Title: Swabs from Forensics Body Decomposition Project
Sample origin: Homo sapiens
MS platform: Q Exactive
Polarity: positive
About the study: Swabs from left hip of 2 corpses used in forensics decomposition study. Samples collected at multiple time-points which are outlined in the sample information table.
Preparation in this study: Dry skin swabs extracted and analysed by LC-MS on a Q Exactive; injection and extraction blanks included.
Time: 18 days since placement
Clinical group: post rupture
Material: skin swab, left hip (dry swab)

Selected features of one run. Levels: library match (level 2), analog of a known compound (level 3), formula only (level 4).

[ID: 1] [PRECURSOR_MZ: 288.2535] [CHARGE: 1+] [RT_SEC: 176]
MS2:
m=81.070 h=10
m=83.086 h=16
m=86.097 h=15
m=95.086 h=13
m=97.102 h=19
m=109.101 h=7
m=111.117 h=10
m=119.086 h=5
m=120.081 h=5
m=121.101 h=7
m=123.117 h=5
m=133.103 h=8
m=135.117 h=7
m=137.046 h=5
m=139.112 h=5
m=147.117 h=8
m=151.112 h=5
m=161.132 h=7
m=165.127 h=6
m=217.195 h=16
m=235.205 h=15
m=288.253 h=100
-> Composition C16H34NO3+; not identified further. Confidence 0.99.
Peaks: 81.070 C6H9+ | 83.086 C6H11+ | 95.086 C7H11+ | 97.102 C7H13+ | 109.101 C8H13+ | 111.117 C8H15+ | 119.086 C9H11+ | 121.101 C9H13+ | 123.117 C9H15+ | 135.117 C10H15+ | 139.112 C9H15O+ | 147.117 C11H15+ | 151.112 C10H15O+ | 217.195 C16H25+ (H9NO3 lost) | 235.205 C16H27O+ (2 H2O + NH3 lost) | 288.253 C16H34NO3+ (precursor)

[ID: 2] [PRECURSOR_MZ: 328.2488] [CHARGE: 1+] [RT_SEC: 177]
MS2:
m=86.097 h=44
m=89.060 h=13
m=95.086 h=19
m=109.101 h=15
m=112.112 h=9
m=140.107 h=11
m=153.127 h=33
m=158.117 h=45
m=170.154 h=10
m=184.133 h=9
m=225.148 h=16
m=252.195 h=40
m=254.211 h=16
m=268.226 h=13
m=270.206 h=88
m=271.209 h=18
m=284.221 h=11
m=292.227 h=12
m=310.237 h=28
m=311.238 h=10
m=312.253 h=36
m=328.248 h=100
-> Composition C18H34NO4+; not identified further. Confidence 0.99.
Peaks: 86.097 C5H12N+ | 95.086 C7H11+ | 109.101 C8H13+ | 112.112 C7H14N+ | 140.107 C8H14NO+ | 153.127 C10H17O+ | 158.117 C8H16NO2+ | 170.154 C10H20NO+ | 184.133 C10H18NO2+ | 225.148 C13H21O3+ | 252.195 C15H26NO2+ (C3H8O2 lost) | 254.211 C15H28NO2+ (C3H6O2 lost) | 268.226 C16H30NO2+ (C2H4O2 lost) | 270.206 C15H28NO3+ (C3H6O lost) | 284.221 C16H30NO3+ (C2H4O lost) | 292.227 C18H30NO2+ (2 H2O lost) | 310.237 C18H32NO3+ (H2O lost) | 328.248 C18H34NO4+ (precursor)

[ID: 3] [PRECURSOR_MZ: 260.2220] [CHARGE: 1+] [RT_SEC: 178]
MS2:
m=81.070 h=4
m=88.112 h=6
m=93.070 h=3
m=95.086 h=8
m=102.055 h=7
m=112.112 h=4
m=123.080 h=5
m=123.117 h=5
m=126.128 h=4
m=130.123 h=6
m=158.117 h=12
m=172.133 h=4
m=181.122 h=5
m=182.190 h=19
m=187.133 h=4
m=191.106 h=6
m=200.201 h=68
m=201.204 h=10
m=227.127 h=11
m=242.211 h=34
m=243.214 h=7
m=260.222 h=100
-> C14H30NO3+; most likely C14H29NO3 as [M+H]+. No structure assigned. Confidence 0.96.
Peaks: 81.070 C6H9+ | 88.112 C5H14N+ | 93.070 C7H9+ | 95.086 C7H11+ | 102.055 C4H8NO2+ | 112.112 C7H14N+ | 123.080 C8H11O+ | 123.117 C9H15+ | 126.128 C8H16N+ | 130.123 C7H16NO+ | 158.117 C8H16NO2+ | 172.133 C9H18NO2+ (C5H12O lost) | 182.190 C12H24N+ (C2H6O3 lost) | 187.133 C10H19O3+ (C4H11N lost) | 200.201 C12H26NO+ (C2H4O2 lost) | 242.211 C14H28NO2+ (H2O lost) | 260.222 C14H30NO3+ (precursor)

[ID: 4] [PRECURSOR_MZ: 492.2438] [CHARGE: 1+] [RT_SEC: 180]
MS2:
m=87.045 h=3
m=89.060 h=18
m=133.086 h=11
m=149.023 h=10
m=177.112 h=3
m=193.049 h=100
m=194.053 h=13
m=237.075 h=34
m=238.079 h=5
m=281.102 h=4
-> C22H38NO11+; most likely C22H34O11 as [M+NH4]+. No structure assigned. Class: Benzene and substituted derivatives. Confidence 0.97.
Peaks: 89.060 C4H9O2+ | 149.023 C8H5O3+ | 193.049 C10H9O4+ | 237.075 C12H13O5+

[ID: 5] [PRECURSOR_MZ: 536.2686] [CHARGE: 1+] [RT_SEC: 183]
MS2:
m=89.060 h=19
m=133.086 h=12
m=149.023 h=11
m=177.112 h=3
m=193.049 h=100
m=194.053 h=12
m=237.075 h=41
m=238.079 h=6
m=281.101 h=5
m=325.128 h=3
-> C24H42NO12+; most likely C24H38O12 as [M+NH4]+. No structure assigned. Class: Benzene and substituted derivatives. Confidence 0.99.
Ranked candidates for C24H38O12 [M+NH4]+: O=C(OCCOCCOCCOCCO)c1ccc(C(=O)OCCOCCOCCOCCO)cc1 49% | O=C(OCCOCCOCCOCCO)c1ccccc1C(=O)OCCOCCOCCOCCO 11% | other 40%
Peaks: 89.060 C4H9O2+ | 149.023 C8H5O3+ | 193.049 C10H9O4+ | 237.075 C12H13O5+ | 281.101 C14H17O6+

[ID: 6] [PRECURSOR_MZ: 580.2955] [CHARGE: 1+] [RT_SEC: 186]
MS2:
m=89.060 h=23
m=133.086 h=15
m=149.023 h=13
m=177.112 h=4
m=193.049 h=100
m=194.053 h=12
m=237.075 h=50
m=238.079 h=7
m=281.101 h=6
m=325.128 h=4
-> C26H46NO13+; most likely C26H42O13 as [M+NH4]+. No structure assigned. Class: Benzene and substituted derivatives. Confidence 0.99.
Peaks: 89.060 C4H9O2+ | 149.023 C8H5O3+ | 177.112 C8H17O4+ | 193.049 C10H9O4+ | 237.075 C12H13O5+ | 281.101 C14H17O6+

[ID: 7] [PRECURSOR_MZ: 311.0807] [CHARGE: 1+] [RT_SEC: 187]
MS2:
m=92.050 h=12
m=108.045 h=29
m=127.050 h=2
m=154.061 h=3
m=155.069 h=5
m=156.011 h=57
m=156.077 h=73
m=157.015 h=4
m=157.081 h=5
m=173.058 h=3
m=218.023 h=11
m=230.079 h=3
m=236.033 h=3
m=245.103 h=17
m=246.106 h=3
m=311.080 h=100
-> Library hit: Sulfadimethoxine; C12H14N4O4S; [M+H]+; COc1cc(NS(=O)(=O)c2ccc(N)cc2)nc(OC)n1. The spectrum does not separate it from Sulfadoxine (COc1ncnc(NS(=O)(=O)c2ccc(N)cc2)c1OC). Belongs to Benzene and substituted derivatives.
Peaks: 92.050 C6H6N+ | 108.045 C6H6NO+ | 127.050 C5H7N2O2+ | 154.061 C6H8N3O2+ | 156.011 C6H6NO2S+ | 156.077 C6H10N3O2+ | 218.023 C6H8N3O4S+ (C6H7N lost) | 245.103 C12H13N4O2+ (H2O2S lost) | 311.080 C12H15N4O4S+ (precursor)

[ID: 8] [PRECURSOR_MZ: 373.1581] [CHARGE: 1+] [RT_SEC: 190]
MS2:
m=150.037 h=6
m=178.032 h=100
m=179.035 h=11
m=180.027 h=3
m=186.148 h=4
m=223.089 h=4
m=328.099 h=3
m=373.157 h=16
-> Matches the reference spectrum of Desacetyldiltiazem. Formula C20H24N2O3S, ion [M+H]+, structure COc1ccc(C2Sc3ccccc3N(CCN(C)C)C(=O)C2O)cc1. Compound class: Organoheterocyclic compounds / Benzothiazepines.
Peaks: 150.037 C8H8NS+ | 178.032 C9H8NOS+ | 223.089 C11H15N2OS+ | 328.099 C18H18NO3S+ (C2H7N lost) | 373.157 C20H25N2O3S+ (precursor)

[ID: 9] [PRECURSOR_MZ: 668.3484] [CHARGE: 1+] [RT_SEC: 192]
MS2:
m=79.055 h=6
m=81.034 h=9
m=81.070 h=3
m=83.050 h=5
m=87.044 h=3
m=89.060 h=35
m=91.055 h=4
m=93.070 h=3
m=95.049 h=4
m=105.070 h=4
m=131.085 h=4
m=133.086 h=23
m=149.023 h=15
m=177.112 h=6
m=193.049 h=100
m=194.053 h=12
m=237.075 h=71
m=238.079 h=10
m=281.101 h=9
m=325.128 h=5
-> C30H54NO15+; most likely C30H50O15 as [M+NH4]+. No structure assigned. Class: Benzene and substituted derivatives. Confidence 0.94.
Peaks: 79.055 C6H7+ | 81.034 C5H5O+ | 83.050 C5H7O+ | 89.060 C4H9O2+ | 91.055 C7H7+ | 95.049 C6H7O+ | 105.070 C8H9+ | 149.023 C8H5O3+ | 177.112 C8H17O4+ | 193.049 C10H9O4+ | 237.075 C12H13O5+ | 281.101 C14H17O6+ | 325.128 C16H21O7+

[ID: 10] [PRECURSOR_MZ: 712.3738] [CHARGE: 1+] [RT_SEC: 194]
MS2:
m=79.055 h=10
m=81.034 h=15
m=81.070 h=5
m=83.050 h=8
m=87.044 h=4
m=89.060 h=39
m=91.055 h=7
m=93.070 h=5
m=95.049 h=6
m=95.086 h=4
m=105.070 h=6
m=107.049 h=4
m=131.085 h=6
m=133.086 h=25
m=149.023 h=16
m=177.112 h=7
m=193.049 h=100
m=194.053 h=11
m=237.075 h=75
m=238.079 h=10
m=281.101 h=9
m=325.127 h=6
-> C32H58NO16+; most likely C32H54O16 as [M+NH4]+. No structure assigned. Class: Benzene and substituted derivatives. Confidence 0.94.
Ranked candidates for C32H54O16 [M+NH4]+: O=C(OCCOCCOCCOCCOCCOCCO)c1ccccc1C(=O)OCCOCCOCCOCCOCCOCCO (in silico) 9% | O=C(OCCOCCOCCOCCOCCOCCO)c1ccc(C(=O)OCCOCCOCCOCCOCCOCCO)cc1 (in silico) 3% | other 88%
Peaks: 79.055 C6H7+ | 81.034 C5H5O+ | 81.070 C6H9+ | 83.050 C5H7O+ | 87.044 C4H7O2+ | 89.060 C4H9O2+ | 91.055 C7H7+ | 93.070 C7H9+ | 95.049 C6H7O+ | 105.070 C8H9+ | 107.049 C7H7O+ | 131.085 C10H11+ | 149.023 C8H5O3+ | 177.112 C8H17O4+ | 193.049 C10H9O4+ | 237.075 C12H13O5+ | 281.101 C14H17O6+ | 325.127 C16H21O7+

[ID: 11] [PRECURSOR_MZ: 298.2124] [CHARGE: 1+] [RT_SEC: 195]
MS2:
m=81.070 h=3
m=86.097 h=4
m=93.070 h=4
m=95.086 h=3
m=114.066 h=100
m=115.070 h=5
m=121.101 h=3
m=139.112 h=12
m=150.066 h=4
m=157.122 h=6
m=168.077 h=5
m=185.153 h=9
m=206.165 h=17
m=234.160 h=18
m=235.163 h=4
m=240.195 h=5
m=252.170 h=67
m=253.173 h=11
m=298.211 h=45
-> Formula only (level 4): C15H27N3O3, [M+H]+.
Peaks: 114.066 C4H8N3O+ | 139.112 C9H15O+ | 157.122 C9H17O2+ | 168.077 C7H10N3O2+ | 185.153 C11H21O2+ | 206.165 C12H20N3+ (C3H8O3 lost) | 234.160 C13H20N3O+ (C2H8O2 lost) | 240.195 C14H26NO2+ (CH2N2O lost) | 252.170 C13H22N3O2+ (C2H6O lost) | 298.211 C15H28N3O3+ (precursor)

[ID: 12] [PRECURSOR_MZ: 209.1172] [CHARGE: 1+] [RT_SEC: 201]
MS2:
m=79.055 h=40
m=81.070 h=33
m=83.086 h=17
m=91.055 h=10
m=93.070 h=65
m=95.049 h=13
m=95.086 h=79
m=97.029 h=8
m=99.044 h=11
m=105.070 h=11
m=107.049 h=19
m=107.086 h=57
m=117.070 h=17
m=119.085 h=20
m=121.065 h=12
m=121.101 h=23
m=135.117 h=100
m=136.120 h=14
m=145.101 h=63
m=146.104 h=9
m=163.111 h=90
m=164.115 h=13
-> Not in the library, but it fragments like Dihydroactinidiolide (CC1(C)CCCC2(C)OC(=O)C=C12) offset by +27.9949 = +CO. (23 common, 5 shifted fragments) Formula C12H16O3, [M+H]+. The scaffold is a hypothesis.
Peaks: 79.055 C6H7+ | 81.070 C6H9+ | 91.055 C7H7+ | 93.070 C7H9+ | 95.049 C6H7O+ | 95.086 C7H11+ | 97.029 C5H5O2+ | 105.070 C8H9+ | 107.049 C7H7O+ | 107.086 C8H11+ | 117.070 C9H9+ (C3H8O3 lost) | 119.085 C9H11+ (C3H6O3 lost) | 121.065 C8H9O+ (C4H8O2 lost) | 121.101 C9H13+ (C3H4O3 lost) | 135.117 C10H15+ (C2H2O3 lost) | 145.101 C11H13+ (CH2O2 + H2O lost) | 163.111 C11H15O+ (CH2O2 lost)

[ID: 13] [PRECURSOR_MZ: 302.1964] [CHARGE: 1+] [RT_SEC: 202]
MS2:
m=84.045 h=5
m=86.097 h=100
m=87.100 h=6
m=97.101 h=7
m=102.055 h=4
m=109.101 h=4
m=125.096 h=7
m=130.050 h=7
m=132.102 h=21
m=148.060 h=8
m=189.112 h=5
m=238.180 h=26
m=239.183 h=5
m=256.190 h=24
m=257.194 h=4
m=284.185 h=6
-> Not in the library, but it fragments like 3-hydroxypentanoyl leucine (CCC(O)CC(=O)NC(CC(C)C)C(=O)O) offset by +70.0419 = +C4H6O. (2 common, 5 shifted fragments) Ion C15H28NO5+, neutral C15H27NO5. The formula is firmer than the structure.
Peaks: 86.097 C5H12N+ | 125.096 C8H13O+ | 132.102 C6H14NO2+ | 238.180 C14H24NO2+ (CH2O2 + H2O lost) | 256.190 C14H26NO3+ (CH2O2 lost) | 284.185 C15H26NO4+ (H2O lost)

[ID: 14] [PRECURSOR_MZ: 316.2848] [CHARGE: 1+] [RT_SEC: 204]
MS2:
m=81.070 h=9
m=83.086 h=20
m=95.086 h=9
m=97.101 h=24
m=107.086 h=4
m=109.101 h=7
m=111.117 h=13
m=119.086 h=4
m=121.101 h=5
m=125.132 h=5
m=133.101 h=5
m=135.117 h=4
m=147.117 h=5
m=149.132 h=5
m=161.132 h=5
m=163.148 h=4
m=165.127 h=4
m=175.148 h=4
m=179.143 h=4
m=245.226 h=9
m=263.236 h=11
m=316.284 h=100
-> Composition C18H38NO3+; not identified further. Confidence 0.97.
Peaks: 81.070 C6H9+ | 83.086 C6H11+ | 95.086 C7H11+ | 97.101 C7H13+ | 107.086 C8H11+ | 109.101 C8H13+ | 111.117 C8H15+ | 119.086 C9H11+ | 121.101 C9H13+ | 125.132 C9H17+ | 135.117 C10H15+ | 147.117 C11H15+ | 149.132 C11H17+ | 161.132 C12H17+ | 163.148 C12H19+ | 165.127 C11H17O+ | 245.226 C18H29+ (H9NO3 lost) | 263.236 C18H31O+ (2 H2O + NH3 lost) | 316.284 C18H38NO3+ (precursor)

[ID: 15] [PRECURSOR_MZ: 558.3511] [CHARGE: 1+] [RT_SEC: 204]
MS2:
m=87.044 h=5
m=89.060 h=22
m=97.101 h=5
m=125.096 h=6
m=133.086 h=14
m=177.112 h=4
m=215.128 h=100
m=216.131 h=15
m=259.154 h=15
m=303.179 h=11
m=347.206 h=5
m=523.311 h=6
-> C25H52NO12+; most likely C25H48O12 as [M+NH4]+. No structure assigned. Confidence 0.98.
Ranked candidates for C25H48O12 [M+NH4]+: O=C(O)CCCCCCCC(=O)OCCOCCOCCOCCOCCOCCOCCOCCO (in silico) 13% | O=C(CCCCCCCC(=O)OCCOCCOCCOCCO)OCCOCCOCCOCCO (in silico) 9% | other 78%
Peaks: 87.044 C4H7O2+ | 89.060 C4H9O2+ | 97.101 C7H13+ | 125.096 C8H13O+ | 215.128 C11H19O4+ | 259.154 C13H23O5+ | 303.179 C15H27O6+ | 523.311 C25H47O11+ (H2O + NH3 lost)

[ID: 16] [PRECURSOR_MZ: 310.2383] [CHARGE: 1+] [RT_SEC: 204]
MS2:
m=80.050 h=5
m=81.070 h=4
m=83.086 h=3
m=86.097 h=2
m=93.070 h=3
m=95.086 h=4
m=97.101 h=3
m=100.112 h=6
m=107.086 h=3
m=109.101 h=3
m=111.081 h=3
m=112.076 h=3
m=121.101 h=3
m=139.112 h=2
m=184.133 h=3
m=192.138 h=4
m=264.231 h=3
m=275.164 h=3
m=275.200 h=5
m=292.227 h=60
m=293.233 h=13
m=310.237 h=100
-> Composition C18H32NO3+; not identified further. Confidence 0.99.
Peaks: 80.050 C5H6N+ | 81.070 C6H9+ | 83.086 C6H11+ | 86.097 C5H12N+ | 93.070 C7H9+ | 95.086 C7H11+ | 97.101 C7H13+ | 100.112 C6H14N+ | 107.086 C8H11+ | 109.101 C8H13+ | 111.081 C7H11O+ | 112.076 C6H10NO+ | 121.101 C9H13+ | 139.112 C9H15O+ | 184.133 C10H18NO2+ | 264.231 C17H30NO+ (CH2O2 lost) | 275.200 C18H27O2+ (H2O + NH3 lost) | 292.227 C18H30NO2+ (H2O lost) | 310.237 C18H32NO3+ (precursor)

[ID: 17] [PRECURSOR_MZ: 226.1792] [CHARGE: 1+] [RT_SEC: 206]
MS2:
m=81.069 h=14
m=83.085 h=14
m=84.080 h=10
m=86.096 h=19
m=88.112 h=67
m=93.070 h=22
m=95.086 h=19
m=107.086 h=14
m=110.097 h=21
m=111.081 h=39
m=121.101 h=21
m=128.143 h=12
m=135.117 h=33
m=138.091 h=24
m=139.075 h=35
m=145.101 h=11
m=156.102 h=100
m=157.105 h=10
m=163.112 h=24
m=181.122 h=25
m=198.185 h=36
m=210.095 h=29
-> Composition C13H24NO2+; not identified further. This ion alone may not settle the call. Confidence 0.93.
Peaks: 81.069 C6H9+ | 83.085 C6H11+ | 84.080 C5H10N+ | 86.096 C5H12N+ | 88.112 C5H14N+ | 93.070 C7H9+ | 95.086 C7H11+ | 107.086 C8H11+ | 110.097 C7H12N+ | 111.081 C7H11O+ | 121.101 C9H13+ | 128.143 C8H18N+ (C5H6O2 lost) | 135.117 C10H15+ (C3H9NO2 lost) | 138.091 C8H12NO+ (C5H12O lost) | 139.075 C8H11O2+ (C5H13N lost) | 145.101 C11H13+ (C2H11NO2 lost) | 156.102 C8H14NO2+ (C5H10 lost) | 163.112 C11H15O+ (C2H9NO lost) | 181.122 C11H17O2+ (C2H7N lost) | 198.185 C12H24NO+ (CO lost)

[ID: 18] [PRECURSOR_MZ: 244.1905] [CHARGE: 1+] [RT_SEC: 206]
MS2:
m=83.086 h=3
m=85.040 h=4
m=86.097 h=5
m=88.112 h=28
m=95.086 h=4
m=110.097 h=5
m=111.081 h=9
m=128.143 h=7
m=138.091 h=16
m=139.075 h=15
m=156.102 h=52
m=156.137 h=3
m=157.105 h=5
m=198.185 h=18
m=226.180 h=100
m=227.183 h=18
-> C13H26NO3+; most likely C13H25NO3 as [M+H]+. No structure assigned. Confidence 0.76.
Peaks: 86.097 C5H12N+ | 88.112 C5H14N+ | 110.097 C7H12N+ | 111.081 C7H11O+ | 128.143 C8H18N+ | 156.102 C8H14NO2+ (C5H12O lost) | 198.185 C12H24NO+ (CH2O2 lost) | 226.180 C13H24NO2+ (H2O lost)

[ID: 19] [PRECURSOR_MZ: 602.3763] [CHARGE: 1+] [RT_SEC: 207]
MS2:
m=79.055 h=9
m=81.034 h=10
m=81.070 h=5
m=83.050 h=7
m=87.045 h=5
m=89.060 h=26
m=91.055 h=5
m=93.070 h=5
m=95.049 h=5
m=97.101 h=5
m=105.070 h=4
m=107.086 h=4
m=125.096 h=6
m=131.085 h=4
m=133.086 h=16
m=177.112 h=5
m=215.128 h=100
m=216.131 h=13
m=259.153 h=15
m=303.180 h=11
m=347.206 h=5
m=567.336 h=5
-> C27H56NO13+; most likely C27H52O13 as [M+NH4]+. No structure assigned. Confidence 0.94.
Ranked candidates for C27H52O13 [M+NH4]+: O=C(O)CCCCCCCC(=O)OCCOCCOCCOCCOCCOCCOCCOCCOCCO (in silico) 15% | O=C(CCCCCCCC(=O)OCCOCCOCCOCCOCCO)OCCOCCOCCOCCO (in silico) 7% | other 78%
Peaks: 79.055 C6H7+ | 81.034 C5H5O+ | 81.070 C6H9+ | 83.050 C5H7O+ | 87.045 C4H7O2+ | 89.060 C4H9O2+ | 91.055 C7H7+ | 93.070 C7H9+ | 95.049 C6H7O+ | 97.101 C7H13+ | 105.070 C8H9+ | 107.086 C8H11+ | 125.096 C8H13O+ | 131.085 C10H11+ | 177.112 C8H17O4+ | 215.128 C11H19O4+ | 259.153 C13H23O5+ | 303.180 C15H27O6+ | 567.336 C27H51O12+ (H2O + NH3 lost)

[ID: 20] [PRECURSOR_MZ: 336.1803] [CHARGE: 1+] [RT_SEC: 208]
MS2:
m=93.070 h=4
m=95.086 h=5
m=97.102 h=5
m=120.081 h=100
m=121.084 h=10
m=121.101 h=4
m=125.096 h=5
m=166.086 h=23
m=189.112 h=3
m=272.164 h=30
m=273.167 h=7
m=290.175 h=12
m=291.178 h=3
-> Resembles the [M+H]+ spectrum of 3-hydroxynonanoyl phenylalanine (CCCCCCC(O)CC(=O)NC(Cc1ccccc1)C(=O)O, m/z 322.2013); the precursor differs by +O -H2. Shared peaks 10, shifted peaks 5. Likely C18H25NO5, observed as [M+H]+. The scaffold is a hypothesis.
Peaks: 93.070 C7H9+ | 95.086 C7H11+ | 97.102 C7H13+ | 120.081 C8H10N+ | 121.101 C9H13+ | 125.096 C8H13O+ | 166.086 C9H12NO2+ | 272.164 C17H22NO2+ (CH2O2 + H2O lost) | 290.175 C17H24NO3+ (CH2O2 lost)

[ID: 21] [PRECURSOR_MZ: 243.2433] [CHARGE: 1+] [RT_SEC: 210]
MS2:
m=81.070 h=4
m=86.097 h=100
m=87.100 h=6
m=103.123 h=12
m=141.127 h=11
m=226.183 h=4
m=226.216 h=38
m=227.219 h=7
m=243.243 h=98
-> C14H31N2O+; most likely C14H30N2O as [M+H]+. No structure assigned. Class: Fatty Acyls. Confidence 0.92.
Peaks: 86.097 C5H12N+ | 103.123 C5H15N2+ | 141.127 C9H17O+ | 226.216 C14H28NO+ (NH3 lost) | 243.243 C14H31N2O+ (precursor)

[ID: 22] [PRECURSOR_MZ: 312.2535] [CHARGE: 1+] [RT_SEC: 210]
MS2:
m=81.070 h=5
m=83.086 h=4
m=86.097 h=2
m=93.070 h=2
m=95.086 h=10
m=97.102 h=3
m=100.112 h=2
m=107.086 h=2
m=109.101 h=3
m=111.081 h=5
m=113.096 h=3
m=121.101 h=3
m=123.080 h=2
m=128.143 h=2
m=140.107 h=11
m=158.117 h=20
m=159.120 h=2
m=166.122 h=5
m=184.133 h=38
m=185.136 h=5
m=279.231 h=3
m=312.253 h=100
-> Best ion formula, uncertain: C18H34NO3+. Confidence 0.88.
Peaks: 81.070 C6H9+ | 83.086 C6H11+ | 86.097 C5H12N+ | 93.070 C7H9+ | 95.086 C7H11+ | 97.102 C7H13+ | 100.112 C6H14N+ | 107.086 C8H11+ | 109.101 C8H13+ | 111.081 C7H11O+ | 113.096 C7H13O+ | 121.101 C9H13+ | 123.080 C8H11O+ | 128.143 C8H18N+ | 140.107 C8H14NO+ | 158.117 C8H16NO2+ | 166.122 C10H16NO+ | 184.133 C10H18NO2+ | 312.253 C18H34NO3+ (precursor)

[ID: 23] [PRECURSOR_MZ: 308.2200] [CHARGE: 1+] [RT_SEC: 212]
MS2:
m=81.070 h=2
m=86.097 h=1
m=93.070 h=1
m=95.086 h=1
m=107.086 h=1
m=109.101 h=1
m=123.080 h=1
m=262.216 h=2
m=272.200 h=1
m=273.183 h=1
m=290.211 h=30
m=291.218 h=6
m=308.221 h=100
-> Composition C18H30NO3+; not identified further. Confidence 0.99.
Peaks: 81.070 C6H9+ | 86.097 C5H12N+ | 93.070 C7H9+ | 262.216 C17H28NO+ (CH2O2 lost) | 290.211 C18H28NO2+ (H2O lost) | 308.221 C18H30NO3+ (precursor)

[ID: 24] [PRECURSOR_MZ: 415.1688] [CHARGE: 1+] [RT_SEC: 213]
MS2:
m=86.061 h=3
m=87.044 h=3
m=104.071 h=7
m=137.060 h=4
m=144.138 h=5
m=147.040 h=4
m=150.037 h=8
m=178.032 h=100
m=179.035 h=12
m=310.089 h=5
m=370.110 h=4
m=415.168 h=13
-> Level 2: Diltiazem | C22H26N2O4S | [M+H]+ | COc1ccc(C2Sc3ccccc3N(CCN(C)C)C(=O)C2OC(C)=O)cc1. Belongs to Organoheterocyclic compounds > Benzothiazepines.
Peaks: 137.060 C8H9O2+ | 150.037 C8H8NS+ | 178.032 C9H8NOS+ | 310.089 C18H16NO2S+ | 370.110 C20H20NO4S+ (C2H7N lost) | 415.168 C22H27N2O4S+ (precursor)

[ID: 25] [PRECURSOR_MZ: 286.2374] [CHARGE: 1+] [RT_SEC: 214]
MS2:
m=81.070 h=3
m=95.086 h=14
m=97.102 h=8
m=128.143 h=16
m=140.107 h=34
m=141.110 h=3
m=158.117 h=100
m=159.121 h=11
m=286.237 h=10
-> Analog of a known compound (CC(C)CC1NC(=O)CCCCCCCC(C)OC(=O)CC1O); mass difference -42.0106, -C2H2O. (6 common, 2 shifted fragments) Likely C16H31NO3, observed as [M+H]+. The scaffold is a hypothesis.
Peaks: 81.070 C6H9+ | 140.107 C8H14NO+ | 158.117 C8H16NO2+ | 286.237 C16H32NO3+ (precursor)
